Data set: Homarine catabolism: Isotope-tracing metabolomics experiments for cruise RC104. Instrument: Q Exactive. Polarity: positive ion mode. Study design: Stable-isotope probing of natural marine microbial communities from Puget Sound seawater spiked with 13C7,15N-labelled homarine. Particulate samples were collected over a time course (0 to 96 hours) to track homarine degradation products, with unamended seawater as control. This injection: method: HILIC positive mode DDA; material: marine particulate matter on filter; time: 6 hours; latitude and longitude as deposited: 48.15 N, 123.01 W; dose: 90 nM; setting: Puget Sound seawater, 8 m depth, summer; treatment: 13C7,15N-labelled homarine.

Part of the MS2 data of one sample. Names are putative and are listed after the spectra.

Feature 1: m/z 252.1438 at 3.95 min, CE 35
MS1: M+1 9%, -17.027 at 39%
m/z 58.9451 intensiteit 7
m/z 62.9824 intensiteit 45
m/z 72.0796 intensiteit 8
m/z 72.0885 intensiteit 7
m/z 80.0116 intensiteit 7
m/z 101.0602 intensiteit 10 (C5H9O2+)
m/z 111.0444 intensiteit 15 (C6H7O2+)
m/z 128.9536 intensiteit 6
m/z 129.0548 intensiteit 8 (C6H9O3+)
m/z 136.0617 intensiteit 100
m/z 143.8173 intensiteit 6
m/z 143.9946 intensiteit 7
m/z 149.0704 intensiteit 9
m/z 155.0703 intensiteit 15 (C8H11O3+)
m/z 173.0809 intensiteit 43 (C8H13O4+)
m/z 180.1110 intensiteit 6
m/z 192.0762 intensiteit 8
m/z 198.1534 intensiteit 6
m/z 217.1069 intensiteit 46 (C10H17O5+)
m/z 235.1802 intensiteit 7
Feature 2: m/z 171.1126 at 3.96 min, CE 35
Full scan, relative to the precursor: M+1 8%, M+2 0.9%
m/z 72.0451 intensiteit 4 (C3H6NO+)
m/z 83.0861 intensiteit 2
m/z 89.0715 intensiteit 5 (C3H9N2O+)
m/z 125.1074 intensiteit 54 (C7H13N2+)
m/z 154.0862 intensiteit 2
m/z 171.1127 intensiteit 100 (C8H15N2O2+ (precursor))
Feature 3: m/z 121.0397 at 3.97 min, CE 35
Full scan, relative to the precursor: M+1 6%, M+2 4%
m/z 66.0346 intensiteit 1
m/z 93.0452 intensiteit 33 (C5H5N2+)
m/z 121.0398 intensiteit 100 (C6H5N2O+ (precursor))
Feature 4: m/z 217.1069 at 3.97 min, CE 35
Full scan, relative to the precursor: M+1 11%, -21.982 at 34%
m/z 55.0550 intensiteit 10 (C4H7+)
m/z 57.0706 intensiteit 3
m/z 83.0497 intensiteit 21 (C5H7O+)
m/z 83.0860 intensiteit 3
m/z 85.0653 intensiteit 3
m/z 89.0603 intensiteit 13 (C4H9O2+)
m/z 95.0495 intensiteit 3
m/z 96.0529 intensiteit 4
m/z 101.0601 intensiteit 13 (C5H9O2+)
m/z 111.0443 intensiteit 46 (C6H7O2+)
m/z 127.0755 intensiteit 6 (C7H11O2+)
m/z 129.0546 intensiteit 30 (C6H9O3+)
m/z 142.9962 intensiteit 6
m/z 143.9995 intensiteit 5
m/z 155.0702 intensiteit 86 (C8H11O3+)
m/z 161.0257 intensiteit 4
m/z 161.0958 intensiteit 3
m/z 173.0809 intensiteit 72 (C8H13O4+)
m/z 199.0965 intensiteit 7 (C10H15O4+)
m/z 217.1069 intensiteit 100 (C10H17O5+ (precursor))
Feature 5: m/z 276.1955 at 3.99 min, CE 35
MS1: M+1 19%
m/z 57.0706 intensiteit 13 (C4H9+)
m/z 161.0959 intensiteit 16 (C11H13O+)
m/z 163.1117 intensiteit 4
m/z 177.1273 intensiteit 11 (C12H17O+)
m/z 178.1227 intensiteit 3
m/z 203.1066 intensiteit 5 (C13H15O2+)
m/z 217.1585 intensiteit 7 (C15H21O+)
m/z 220.1330 intensiteit 7 (C13H18NO2+)
m/z 233.1897 intensiteit 15 (C16H25O+)
m/z 234.1849 intensiteit 100 (C15H24NO+)
m/z 259.1691 intensiteit 5 (C17H23O2+)
m/z 276.1954 intensiteit 36 (C17H26NO2+ (precursor))

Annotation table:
1 (252.1438): Composition C10H22NO6+; not identified further. Another ion of the same compound would help confirm this. Estimated probability 0.96.
2 (171.1126): C8H15N2O2+; most likely C8H14N2O2 as [M+H]+. No structure assigned. Class: Carboxylic acids and derivatives.
3 (121.0397): Composition C6H5N2O+; not identified further. Estimated probability 1.00.
Candidates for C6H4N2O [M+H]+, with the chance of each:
  4% 2-formylpyrrole-1-carbonitrile, N#Cn1cccc1C=O
  4% pyrrolo[1,2-a]imidazol-5-one, O=C1C=Cc2nccn21
  4% 5-formyl-1H-pyrrole-2-carbonitrile, N#Cc1ccc(C=O)[nH]1
  88% something else
4 (217.1069): Composition C10H17O5+; not identified further.
5 (276.1955): Composition C17H26NO2+; not identified further. Estimated probability 0.93.
Candidates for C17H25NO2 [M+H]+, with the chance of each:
  10% CC(C)(C)c1cc(C2CC(=O)N2)cc(C(C)(C)C)c1O (in silico)
  3% 3-(3,5-ditert-butyl-2-hydroxyphenyl)prop-2-enamide, CC(C)(C)c1cc(C=CC(N)=O)c(O)c(C(C)(C)C)c1
  87% something else
